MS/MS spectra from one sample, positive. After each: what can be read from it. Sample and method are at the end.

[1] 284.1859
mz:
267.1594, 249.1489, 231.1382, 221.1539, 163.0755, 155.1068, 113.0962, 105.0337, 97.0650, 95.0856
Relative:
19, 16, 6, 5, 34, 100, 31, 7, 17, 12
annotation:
C15H23O4+ (NH3 lost), C15H21O3+ (H2O + NH3 lost), C15H19O2+ (2 H2O + NH3 lost), C14H21O2+ (CH5NO2 lost), -, C9H15O2+, C7H13O+, C7H5O+, C6H9O+, C7H11+
C15H26NO4+; most likely C15H22O4 as [M+NH4]+. No structure assigned. Observed at 7.5 min.

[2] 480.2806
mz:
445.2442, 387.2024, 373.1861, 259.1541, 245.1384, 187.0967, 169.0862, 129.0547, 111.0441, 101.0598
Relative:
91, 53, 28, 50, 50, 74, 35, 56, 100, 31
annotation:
C22H37O9+ (H2O + NH3 lost), C19H31O8+ (C3H11NO2 lost), -, C13H23O5+, C12H21O5+, C9H15O4+, C9H13O3+, C6H9O3+, C6H7O2+, C5H9O2+
C22H42NO10+; most likely C22H38O10 as [M+NH4]+. No structure assigned. Observed at 7.5 min.

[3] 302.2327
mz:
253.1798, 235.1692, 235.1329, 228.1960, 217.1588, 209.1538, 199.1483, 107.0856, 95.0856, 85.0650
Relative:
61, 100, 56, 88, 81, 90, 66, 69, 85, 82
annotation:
C15H25O3+ (CH7NO lost), C15H23O2+ (CH9NO2 lost), -, C13H26NO2+ (C3H6O2 lost), C15H21O+ (CH11NO3 lost), C13H21O2+ (C3H11NO2 lost), C15H19+, C8H11+, C7H11+, C5H9O+
Ion formula C16H32NO4+; adduct and structure open. Observed at 7.5 min.

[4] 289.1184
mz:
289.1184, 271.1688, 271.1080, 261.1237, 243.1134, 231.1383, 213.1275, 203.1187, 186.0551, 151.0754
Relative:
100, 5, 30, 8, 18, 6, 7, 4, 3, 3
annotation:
C15H17N2O4+ (precursor), -, C15H15N2O3+ (H2O lost), C14H17N2O3+ (CO lost), C14H15N2O2+ (CH2O2 lost), -, -, C12H15N2O+ (C3H2O3 lost), C11H8NO2+, C9H11O2+
C15H17N2O4+; most likely C15H16N2O4 as [M+H]+. No structure assigned. Observed at 7.5 min.

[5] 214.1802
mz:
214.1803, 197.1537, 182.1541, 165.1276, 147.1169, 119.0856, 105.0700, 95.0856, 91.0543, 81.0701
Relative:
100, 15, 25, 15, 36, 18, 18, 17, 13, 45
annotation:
C12H24NO2+ (precursor), C12H21O2+ (NH3 lost), C11H20NO+ (CH4O lost), C11H17O+ (CH7NO lost), C11H15+ (CH9NO2 lost), C9H11+ (C3H13NO2 lost), C8H9+, C7H11+, C7H7+, C6H9+
Ion formula C12H24NO2+; adduct and structure open. Observed at 7.5 min.

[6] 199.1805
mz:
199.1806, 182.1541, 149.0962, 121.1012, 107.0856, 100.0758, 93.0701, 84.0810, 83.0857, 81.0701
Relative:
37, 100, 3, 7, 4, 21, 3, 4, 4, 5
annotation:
C11H23N2O+ (precursor), C11H20NO+ (NH3 lost), -, C9H13+ (C2H10N2O lost), C8H11+ (C3H12N2O lost), C5H10NO+ (C6H13N lost), -, -, C6H11+, C6H9+
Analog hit: 3-hydroxylauroyl propane-1,3-diamine | CCCCCCCCCC(O)CC(=O)NCCCN | [M+H-H2O]+ | delta -56.0626 | -C4H8. That gives C11H23N2O+. The formula is firmer than the structure. Observed at 7.5 min.

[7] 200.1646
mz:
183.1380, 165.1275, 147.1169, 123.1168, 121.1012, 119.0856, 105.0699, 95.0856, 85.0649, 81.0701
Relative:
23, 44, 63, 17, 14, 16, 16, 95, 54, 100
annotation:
C11H19O2+ (NH3 lost), C11H17O+ (H2O + NH3 lost), C11H15+ (2 H2O + NH3 lost), C9H15+ (C2H7NO2 lost), C9H13+ (C2H9NO2 lost), C9H11+ (C2H11NO2 lost), C8H9+ (C3H13NO2 lost), C7H11+, C5H9O+, C6H9+
Ion formula C11H22NO2+; adduct and structure open. Observed at 7.5 min.

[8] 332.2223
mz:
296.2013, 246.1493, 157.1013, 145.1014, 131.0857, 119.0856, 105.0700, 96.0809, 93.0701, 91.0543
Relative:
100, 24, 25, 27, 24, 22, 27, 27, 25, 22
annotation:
C20H26NO+ (2 H2O lost), C15H20NO2+ (C5H10O lost), C12H13+, C11H13+, C10H11+, C9H11+, C8H9+, C6H10N+, C7H9+, C7H7+
Ion formula C20H30NO3+; adduct and structure open. Observed at 7.6 min.

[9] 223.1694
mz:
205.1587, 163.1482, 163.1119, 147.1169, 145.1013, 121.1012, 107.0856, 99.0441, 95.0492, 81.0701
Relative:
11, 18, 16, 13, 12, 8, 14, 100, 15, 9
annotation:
C14H21O+ (H2O lost), C12H19+ (C2H4O2 lost), C11H15O+ (C3H8O lost), C11H15+ (C3H8O2 lost), C11H13+ (C3H10O2 lost), C9H13+, C8H11+, C5H7O2+, C6H7O+, C6H9+
Ion formula C14H23O2+; adduct and structure open. Observed at 7.6 min.

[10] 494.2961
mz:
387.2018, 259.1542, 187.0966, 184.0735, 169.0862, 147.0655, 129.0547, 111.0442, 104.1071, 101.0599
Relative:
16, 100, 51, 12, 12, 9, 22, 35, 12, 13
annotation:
-, C13H23O5+, C9H15O4+, C9H12O4+•, C9H13O3+, C6H11O4+, C6H9O3+, C6H7O2+, -, C5H9O2+
C23H44NO10+; most likely C23H40O10 as [M+NH4]+. No structure assigned. Observed at 7.6 min.

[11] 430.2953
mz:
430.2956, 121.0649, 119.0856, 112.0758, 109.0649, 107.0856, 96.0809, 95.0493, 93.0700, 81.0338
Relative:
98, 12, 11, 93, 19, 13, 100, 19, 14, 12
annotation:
C26H40NO4+ (precursor), C8H9O+, C9H11+, C6H10NO+, C7H9O+, C8H11+, C6H10N+, C6H7O+, C7H9+, C5H5O+
Ion formula C26H40NO4+; adduct and structure open. Observed at 7.6 min.

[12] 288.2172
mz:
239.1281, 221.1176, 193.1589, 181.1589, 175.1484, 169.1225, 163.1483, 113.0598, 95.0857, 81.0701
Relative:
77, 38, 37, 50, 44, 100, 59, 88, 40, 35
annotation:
-, -, C13H21O+ (C2H9NO3 lost), C12H21O+, C13H19+, C10H17O2+, C12H19+, C6H9O2+, C7H11+, C6H9+
Ion formula C15H30NO4+; adduct and structure open. Observed at 7.7 min.

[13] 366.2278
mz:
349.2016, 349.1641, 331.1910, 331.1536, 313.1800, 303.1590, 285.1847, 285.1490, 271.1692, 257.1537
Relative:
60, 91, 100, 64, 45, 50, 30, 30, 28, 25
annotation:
C20H29O5+ (NH3 lost), -, C20H27O4+ (H2O + NH3 lost), -, C20H25O3+ (2 H2O + NH3 lost), C18H23O4+ (C2H9NO lost), C19H25O2+ (CH7NO3 lost), C18H21O3+ (C2H11NO2 lost), C18H23O2+ (C2H9NO3 lost), C17H21O2+
C20H32NO5+; most likely C20H28O5 as [M+NH4]+. No structure assigned. Observed at 7.7 min.

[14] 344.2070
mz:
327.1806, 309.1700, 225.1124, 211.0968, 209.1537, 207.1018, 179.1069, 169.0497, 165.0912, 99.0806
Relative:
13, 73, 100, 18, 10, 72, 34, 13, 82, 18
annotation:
C17H27O6+ (NH3 lost), C17H25O5+ (H2O + NH3 lost), C12H17O4+, C11H15O4+, C13H21O2+, -, C11H15O2+, C8H9O4+, C10H13O2+, C6H11O+
C17H30NO6+; most likely C17H26O6 as [M+NH4]+. No structure assigned. Observed at 7.7 min.

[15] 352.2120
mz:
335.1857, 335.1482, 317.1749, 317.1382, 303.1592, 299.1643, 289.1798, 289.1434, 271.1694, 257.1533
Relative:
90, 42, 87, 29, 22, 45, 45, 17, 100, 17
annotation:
C19H27O5+ (NH3 lost), -, C19H25O4+ (H2O + NH3 lost), -, C18H23O4+ (CH7NO lost), C19H23O3+ (2 H2O + NH3 lost), C18H25O3+ (CH5NO2 lost), C17H21O4+ (C2H9NO lost), C18H23O2+ (CH7NO3 lost), C17H21O2+ (C2H9NO3 lost)
C19H30NO5+; most likely C19H26O5 as [M+NH4]+. No structure assigned. Observed at 7.7 min.

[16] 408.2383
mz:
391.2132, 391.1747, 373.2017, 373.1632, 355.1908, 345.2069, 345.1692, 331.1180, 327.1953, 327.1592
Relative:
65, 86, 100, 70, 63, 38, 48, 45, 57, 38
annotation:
-, -, C22H29O5+ (H2O + NH3 lost), -, C22H27O4+ (2 H2O + NH3 lost), C21H29O4+ (CH5NO2 lost), C20H25O5+ (C2H9NO lost), -, C21H27O3+ (CH7NO3 lost), C20H23O4+ (C2H11NO2 lost)
Ion formula C22H34NO6+; adduct and structure open. Observed at 7.7 min.

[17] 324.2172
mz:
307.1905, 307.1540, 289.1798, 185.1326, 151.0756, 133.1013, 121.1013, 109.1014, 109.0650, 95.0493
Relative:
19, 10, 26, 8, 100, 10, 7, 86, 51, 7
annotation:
C18H27O4+ (NH3 lost), -, C18H25O3+ (H2O + NH3 lost), -, C9H11O2+, C10H13+, C9H13+, C8H13+, C7H9O+, C6H7O+
Ion formula C18H30NO4+; adduct and structure open. Observed at 7.8 min.

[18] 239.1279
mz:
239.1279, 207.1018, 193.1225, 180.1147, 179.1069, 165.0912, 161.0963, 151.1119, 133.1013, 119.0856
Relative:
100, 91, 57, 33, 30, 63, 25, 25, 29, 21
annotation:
C13H19O4+ (precursor), C12H15O3+ (CH4O lost), C12H17O2+ (CH2O2 lost), -, C11H15O2+ (C2H4O2 lost), C10H13O2+ (C3H6O2 lost), C11H13O+ (C2H6O3 lost), C10H15O+ (C3H4O3 lost), C10H13+, C9H11+
Level 3: related to the [M+H]+ ion of Methyl jasmonate, CCC=CCC1C(=O)CCC1CC(=O)OC, with +O -H2 (+13.9793 Da). That gives C13H18O4 ([M+H]+). The link is tentative. Observed at 7.8 min.

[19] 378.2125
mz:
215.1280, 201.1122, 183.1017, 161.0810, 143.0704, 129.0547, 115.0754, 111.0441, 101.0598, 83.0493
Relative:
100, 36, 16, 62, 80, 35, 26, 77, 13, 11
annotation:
C11H19O4+, C10H17O4+, C10H15O3+, C7H13O4+, C7H11O3+, C6H9O3+, C6H11O2+, C6H7O2+, C5H9O2+, C5H7O+
C17H32NO8+; most likely C17H28O8 as [M+NH4]+. No structure assigned. Observed at 7.8 min.
Structure candidates for C17H28O8 [M+NH4]+, most likely first: COC(=O)CCCCC(=O)OCCCCOC(=O)CCCCC(=O)O (in silico) (7%); O=C(O)CCCCCC(=O)OCCCCOC(=O)CCCCC(=O)O (in silico) (4%); not listed (89%)

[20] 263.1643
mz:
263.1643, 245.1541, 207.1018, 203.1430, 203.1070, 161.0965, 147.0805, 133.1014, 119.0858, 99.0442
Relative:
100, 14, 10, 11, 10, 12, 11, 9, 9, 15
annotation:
C16H23O3+ (precursor), C16H21O2+ (H2O lost), C12H15O3+ (C4H8 lost), C14H19O+ (C2H4O2 lost), C13H15O2+ (C3H8O lost), C11H13O+, C10H11O+, C10H13+, C9H11+, C5H7O2+
Ion formula C16H23O3+; adduct and structure open. Observed at 7.8 min.

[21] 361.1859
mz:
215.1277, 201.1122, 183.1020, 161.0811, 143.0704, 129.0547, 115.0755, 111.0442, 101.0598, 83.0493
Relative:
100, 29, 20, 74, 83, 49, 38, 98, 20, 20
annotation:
C11H19O4+, C10H17O4+, C10H15O3+, C7H13O4+, C7H11O3+, C6H9O3+, C6H11O2+, C6H7O2+, C5H9O2+, C5H7O+
C17H29O8+; most likely C17H28O8 as [M+H]+. No structure assigned. Observed at 7.9 min.

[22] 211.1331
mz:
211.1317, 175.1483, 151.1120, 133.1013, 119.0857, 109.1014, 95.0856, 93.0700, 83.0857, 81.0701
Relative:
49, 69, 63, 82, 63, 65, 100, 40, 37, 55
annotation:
C12H19O3+ (precursor), -, C10H15O+ (C2H4O2 lost), C10H13+ (C2H6O3 lost), C9H11+ (C3H8O3 lost), C8H13+, C7H11+, C7H9+, C6H11+, C6H9+
Ion formula C12H19O3+; adduct and structure open. Observed at 7.9 min.

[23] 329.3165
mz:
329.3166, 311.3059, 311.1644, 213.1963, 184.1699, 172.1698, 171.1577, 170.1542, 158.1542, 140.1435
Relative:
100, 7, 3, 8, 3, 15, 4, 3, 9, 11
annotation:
C19H41N2O2+ (precursor), C19H39N2O+ (H2O lost), -, C12H25N2O+, C11H22NO+, C10H22NO+, -, C10H20NO+, C9H20NO+, C9H18N+
C19H41N2O2+; most likely C19H40N2O2 as [M+H]+. No structure assigned. Observed at 7.9 min.
Structure candidates for C19H40N2O2 [M+H]+, most likely first: CCCCCCCCNC(=O)CCNCCC(O)CCCCC (in silico) (11%); not listed (89%)

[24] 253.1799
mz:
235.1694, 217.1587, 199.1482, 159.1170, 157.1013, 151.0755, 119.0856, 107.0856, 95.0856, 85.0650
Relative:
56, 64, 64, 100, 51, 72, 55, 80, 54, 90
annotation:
C15H23O2+ (H2O lost), C15H21O+ (2 H2O lost), C15H19+ (3 H2O lost), C12H15+ (C3H10O3 lost), C12H13+ (C3H12O3 lost), C9H11O2+, C9H11+, C8H11+, C7H11+, C5H9O+
Ion formula C15H25O3+; adduct and structure open. Observed at 8.0 min.

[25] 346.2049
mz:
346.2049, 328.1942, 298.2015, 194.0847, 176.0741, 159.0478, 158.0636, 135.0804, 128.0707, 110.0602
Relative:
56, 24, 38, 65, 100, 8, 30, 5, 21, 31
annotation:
C17H32NO4S+ (precursor), C17H30NO3S+ (H2O lost), C16H28NO4+ (CH4S lost), C7H16NO3S+, C7H14NO2S+, C7H11O2S+, C7H12NOS+, C9H11O+, C6H10NO2+, C6H8NO+
Best ion formula, uncertain: C17H32NO4S+. Observed at 8.0 min.

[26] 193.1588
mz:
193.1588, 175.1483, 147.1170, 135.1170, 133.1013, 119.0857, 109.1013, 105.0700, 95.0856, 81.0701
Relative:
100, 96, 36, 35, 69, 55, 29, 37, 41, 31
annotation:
C13H21O+ (precursor), C13H19+ (H2O lost), C11H15+ (C2H6O lost), C10H15+ (C3H6O lost), C10H13+ (C3H8O lost), C9H11+ (C4H10O lost), C8H13+ (C5H8O lost), C8H9+ (C5H12O lost), C7H11+ (C6H10O lost), C6H9+
Ion formula C13H21O+; adduct and structure open. Observed at 8.0 min.

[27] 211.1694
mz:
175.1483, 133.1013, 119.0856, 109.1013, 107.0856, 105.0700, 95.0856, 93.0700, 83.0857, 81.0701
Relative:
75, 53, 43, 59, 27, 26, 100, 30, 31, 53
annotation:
C13H19+ (2 H2O lost), C10H13+ (C3H10O2 lost), -, C8H13+, C8H11+, C8H9+, C7H11+, C7H9+, C6H11+, C6H9+
Ion formula C13H23O2+; adduct and structure open. Observed at 8.0 min.

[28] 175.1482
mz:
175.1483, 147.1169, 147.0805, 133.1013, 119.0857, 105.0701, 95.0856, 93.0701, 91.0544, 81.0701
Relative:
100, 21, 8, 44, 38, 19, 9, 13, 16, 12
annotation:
C13H19+ (precursor), C11H15+ (C2H4 lost), -, C10H13+ (C3H6 lost), C9H11+ (C4H8 lost), C8H9+ (C5H10 lost), C7H11+ (C6H8 lost), C7H9+ (C6H10 lost), C7H7+ (C6H12 lost), C6H9+ (C7H10 lost)
Ion formula C13H19+; adduct and structure open. Possibly formed in the source. Observed at 8.0 min.

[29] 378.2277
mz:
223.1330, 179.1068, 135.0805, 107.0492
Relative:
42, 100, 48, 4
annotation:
C13H19O3+, C11H15O2+, C9H11O+, -
Ion formula C21H32NO5+; adduct and structure open. Observed at 8.0 min.

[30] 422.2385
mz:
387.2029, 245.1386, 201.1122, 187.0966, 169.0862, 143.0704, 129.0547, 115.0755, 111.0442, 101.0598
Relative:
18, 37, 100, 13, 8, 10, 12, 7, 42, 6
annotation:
C19H31O8+ (H2O + NH3 lost), C12H21O5+, C10H17O4+, C9H15O4+, C9H13O3+, C7H11O3+, C6H9O3+, C6H11O2+, C6H7O2+, C5H9O2+
C19H36NO9+; most likely C19H32O9 as [M+NH4]+. No structure assigned. Observed at 8.1 min.

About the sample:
Source given for the study: Ocean Environmental Samples
Acquired on: Q Exactive
Run details: method: Q Exactive
Study: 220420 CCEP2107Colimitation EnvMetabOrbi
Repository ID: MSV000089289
